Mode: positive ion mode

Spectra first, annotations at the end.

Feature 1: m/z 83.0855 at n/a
53.039   23; 55.055   999 = C4H7+ (C2H4 lost);
83.085   40 = precursor
Feature 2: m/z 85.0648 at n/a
56.965   238; 57.034   137 = C3H5O+ (C2H4 lost);
57.070   498 = C4H9+ (CO lost); 64.994   34;
67.054   481 = C5H7+ (H2O lost); 69.960   113;
69.975   158; 72.976   22;
85.065   999 = precursor
Feature 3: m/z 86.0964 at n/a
54.002   20; 56.050   18;
57.058   221; 58.065   18;
68.946   25; 69.070   842 = C5H9+ (NH3 lost);
86.096   999 = precursor
Feature 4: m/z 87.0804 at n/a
59.049   90 = C3H7O+ (C2H4 lost); 69.070   999 = C5H9+ (H2O lost);
70.065   138; 71.018   53;
71.049   47 = C4H7O+ (CH4 lost); 87.080   59 = precursor
Feature 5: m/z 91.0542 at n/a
65.039   186 = C5H5+ (C2H2 lost); 69.066   9;
69.942   10; 69.968   5;
72.937   12; 88.004   9;
91.054   999 = precursor
Feature 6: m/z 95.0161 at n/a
53.939   47; 55.055   15;
62.990   301 = CH3OS+ (CH4O lost); 67.054   96;
71.089   11; 77.039   7;
79.993   13; 95.016   999 = precursor
Feature 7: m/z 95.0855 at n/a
53.939   43; 55.055   209 = C4H7+ (C3H4 lost);
55.935   136; 65.039   65 = C5H5+ (C2H6 lost);
67.054   999 = C5H7+ (C2H4 lost); 93.070   132;
95.086   895 = precursor
Feature 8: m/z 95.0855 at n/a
53.939   83; 55.055   102 = C4H7+ (C3H4 lost);
65.039   29; 67.054   999 = C5H7+ (C2H4 lost);
93.070   103; 95.086   663 = precursor
Feature 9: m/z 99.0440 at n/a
55.055   107 = C4H7+ (CO2 lost); 57.935   304;
58.065   125; 58.943   23;
59.049   32; 71.049   999 = C4H7O+ (CO lost);
72.052   37; 80.945   105;
83.049   23; 83.085   27;
99.044   391 = precursor
Feature 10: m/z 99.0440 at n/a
51.075   29; 53.039   53 = C4H5+ (CH2O2 lost);
57.034   39; 57.935   386;
58.065   122; 69.034   999 = C4H5O+ (CH2O lost);
71.049   112 = C4H7O+ (CO lost); 81.034   45 = C5H5O+ (H2O lost);
81.888   29; 85.002   31;
99.044   94 = precursor
Feature 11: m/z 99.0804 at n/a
57.034   999 = C3H5O+ (C3H6 lost); 57.935   566;
58.065   144; 68.988   65;
99.080   701 = precursor
Feature 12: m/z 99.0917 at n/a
58.029   81; 58.065   999 = C3H8N+ (C2H3N lost);
99.091   85 = precursor
Feature 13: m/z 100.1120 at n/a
55.054   627 = C4H7+ (C2H7N lost); 59.930   122;
70.911   42; 70.923   47;
72.080   24; 83.085   999 = C6H11+ (NH3 lost);
100.112   401 = precursor
Feature 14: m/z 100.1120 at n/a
55.055   999 = C4H7+ (C2H7N lost); 57.935   114;
58.943   86; 59.049   280;
59.930   91; 69.955   40;
83.049   182; 83.086   461 = C6H11+ (NH3 lost);
100.112   155 = precursor
Feature 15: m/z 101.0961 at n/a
53.039   22; 55.055   999 = C4H7+ (C2H6O lost);
56.965   97; 59.049   304 = C3H7O+ (C3H6 lost);
59.931   109; 61.036   34;
69.974   217; 70.031   82;
83.049   107
Feature 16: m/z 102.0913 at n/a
56.058   132; 57.070   411 = C4H9+ (CH3NO lost);
64.900   22; 67.074   23;
70.924   23; 74.060   196 = C3H8NO+ (C2H4 lost);
74.096   28 = C4H12N+ (CO lost); 80.921   17;
85.028   19; 97.008   74;
102.091   999 = precursor
Feature 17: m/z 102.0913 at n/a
56.058   10; 58.065   156 = C3H8N+ (C2H4O lost);
59.930   30; 60.938   7;
61.928   34; 74.060   314 = C3H8NO+ (C2H4 lost);
74.096   118 = C4H12N+ (CO lost); 102.091   999 = precursor
Feature 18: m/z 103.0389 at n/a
56.050   99; 57.034   325 = C3H5O+ (CH2O2 lost);
57.053   213; 58.065   136;
60.045   38; 60.081   477;
61.928   40; 72.937   170;
75.044   43 = C3H7O2+ (CO lost); 85.028   999 = C4H5O2+ (H2O lost);
85.048   293; 90.948   35;
103.039   612 = precursor
Feature 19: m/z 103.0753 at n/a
59.049   999 = C3H7O+ (C2H4O lost); 61.928   590;
67.054   266 = C5H7+ (2 H2O lost); 72.937   291;
94.035   226
Feature 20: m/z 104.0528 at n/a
56.050   407 = C3H6N+ (CH4S lost); 58.065   110 = C3H8N+ (CH2S lost);
60.081   54 = C3H10N+ (CS lost); 61.011   999 = C2H5S+ (C2H5N lost);
62.929   50; 95.049   31
Feature 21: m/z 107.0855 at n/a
65.039   56 = C5H5+ (C3H6 lost); 69.935   35;
79.054   456 = C6H7+ (C2H4 lost); 91.054   999 = C7H7+ (CH4 lost);
95.049   29; 97.007   39;
105.070   315; 107.085   539 = precursor
Feature 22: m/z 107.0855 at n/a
65.039   48 = C5H5+ (C3H6 lost); 65.911   22;
79.054   342 = C6H7+ (C2H4 lost); 91.054   999 = C7H7+ (CH4 lost);
95.049   44; 97.008   79;
105.045   32; 105.070   269;
107.086   613 = precursor
Feature 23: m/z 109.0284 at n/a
52.040   55; 53.039   196 = C4H5+ (C2O2 lost);
55.018   214 = C3H3O+ (C3H2O lost); 67.054   263;
81.034   999 = C5H5O+ (CO lost); 81.070   193;
109.029   653 = precursor
Feature 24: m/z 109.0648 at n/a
67.054   686 = C5H7+ (C2H2O lost); 67.935   68;
79.054   207 = C6H7+ (CH2O lost); 81.070   766 = C6H9+ (CO lost);
84.109   45; 91.054   258 = C7H7+ (H2O lost);
94.041   310 = C6H6O+•; 107.049   180;
109.065   999 = precursor
Feature 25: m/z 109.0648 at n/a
55.055   76 = C4H7+ (C3H2O lost); 65.039   63 = C5H5+ (C2H4O lost);
67.055   658 = C5H7+ (C2H2O lost); 67.935   75;
69.070   48; 79.054   404 = C6H7+ (CH2O lost);
81.070   922 = C6H9+ (CO lost); 91.054   267 = C7H7+ (H2O lost);
94.041   221 = C6H6O+•; 107.049   90;
109.065   999 = precursor

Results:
1 (83.0855): Ion formula C6H11+; adduct and structure open. Estimated probability 1.00.
2 (85.0648): Ion formula C5H9O+; adduct and structure open.
Structure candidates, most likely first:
3-Hydroxy-2-pentanone, CCC(O)C(C)=O as [M+H-H2O]+ (0.16)
3-Methyl-2-butenal, CC(C)=CC=O as [M+H]+ (0.03)
Ethyl vinyl ketone, C=CC(=O)CC as [M+H]+ (0.03)
pent-3-en-2-one, CC=CC(C)=O as [M+H]+ (0.03)
not listed (0.75)
3 (86.0964): C5H12N+; most likely C5H11N as [M+H]+. No structure assigned.
4 (87.0804): Best formula C5H10O as [M+H]+; not identified further.
5 (91.0542): Ion formula C7H7+; adduct and structure open. Estimated probability 0.97.
6 (95.0161): Ion formula C2H7O2S+; adduct and structure open.
7 (95.0855): Ion formula C7H11+; adduct and structure open.
Structure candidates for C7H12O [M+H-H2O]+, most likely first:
2E,4Z-Heptadien-1-ol, CCC=CC=CCO (0.13)
not listed (0.87)
8 (95.0855): Ion formula C7H11+; adduct and structure open.
9 (99.0440): Ion formula C5H7O2+; adduct and structure open.
Structure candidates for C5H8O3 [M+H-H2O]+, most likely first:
Levulinic acid, CC(=O)CCC(=O)O (0.11)
not listed (0.89)
10 (99.0440): Ion formula C5H7O2+; adduct and structure open.
11 (99.0804): Ion formula C6H11O+; adduct and structure open. Estimated probability 0.95.
Structure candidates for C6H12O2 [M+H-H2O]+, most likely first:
2-Methylvaleric Acid, CCCC(C)C(=O)O (0.16)
2-ethylbutyric acid, CCC(CC)C(=O)O (0.03)
4-hydroxyhexan-3-one, CCC(=O)C(O)CC (0.03)
not listed (0.78)
12 (99.0917): Ion formula C5H11N2+; adduct and structure open. Estimated probability 0.99.
13 (100.1120): Ion formula C6H14N+; adduct and structure open. Class: Organonitrogen compounds. Estimated probability 1.00.
14 (100.1120): Ion formula C6H14N+; adduct and structure open. Class: Organonitrogen compounds.
15 (101.0961): C6H13O+; most likely C6H12O as [M+H]+. No structure assigned. Estimated probability 0.95.
Structure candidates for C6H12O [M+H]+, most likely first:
3-Hexen-1-ol, CCC=CCCO (0.27)
1-hexen-3-ol, C=CC(O)CCC (0.07)
Methyl isobutyl ketone, CC(=O)CC(C)C (0.06)
3-Methyl-1-penten-3-ol, C=CC(C)(O)CC (0.05)
not listed (0.55)
16 (102.0913): Ion formula C5H12NO+; adduct and structure open.
17 (102.0913): Ion formula C5H12NO+; adduct and structure open. Class: Carboxylic acids and derivatives.
18 (103.0389): C4H7O3+; most likely C4H6O3 as [M+H]+. No structure assigned.
Structure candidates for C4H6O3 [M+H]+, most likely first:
Succinic acid semialdehyde, O=CCCC(=O)O (0.05)
Acetoacetic acid, CC(=O)CC(=O)O (0.05)
O=C1CC(O)CO1 (0.03)
not listed (0.87)
19 (103.0753): C5H11O2+; most likely C5H10O2 as [M+H]+. No structure assigned.
Structure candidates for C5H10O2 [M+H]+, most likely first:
isovalerate, CC(C)CC(=O)O (0.37)
2,2,4-trimethyl-1,3-dioxetane, CC1OC(C)(C)O1 (0.18)
2,4-Dimethyl-1,3-dioxolane, CC1COC(C)O1 (0.03)
not listed (0.42)
20 (104.0528): C4H10NS+; most likely C4H9NS as [M+H]+. No structure assigned.
Structure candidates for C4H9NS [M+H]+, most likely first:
CSCCC=N (in silico) (0.15)
1-(methylsulfanylmethyl)aziridine, CSCN1CC1 (0.08)
N-(methylsulfanylmethyl)ethenamine, C=CNCSC (0.07)
not listed (0.70)
21 (107.0855): Ion formula C8H11+; adduct and structure open.
22 (107.0855): Ion formula C8H11+; adduct and structure open. Estimated probability 1.00.
Structure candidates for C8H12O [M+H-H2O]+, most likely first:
2,5-dimethylcyclohexa-2,4-dien-1-ol, CC1=CC=C(C)C(O)C1 (0.07)
1,5-dimethylcyclohexa-2,4-dien-1-ol, CC1=CC=CC(C)(O)C1 (0.06)
1,4-dimethylcyclohexa-2,4-dien-1-ol, CC1=CCC(C)(O)C=C1 (0.05)
not listed (0.82)
23 (109.0284): Ion formula C6H5O2+; adduct and structure open.
Structure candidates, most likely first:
1,4-benzoquinone, O=C1C=CC(=O)C=C1 as [M+H]+ (0.27)
5-Hydroxymethyl-2-furancarboxaldehyde, O=Cc1ccc(CO)o1 as [M+H-H2O]+ (0.10)
1,2-Benzoquinone, O=C1C=CC=CC1=O as [M+H]+ (0.06)
not listed (0.57)
24 (109.0648): C7H9O+; most likely C7H8O as [M+H]+. No structure assigned. Estimated probability 0.97.
25 (109.0648): C7H9O+; most likely C7H8O as [M+H]+. No structure assigned. Estimated probability 0.98.
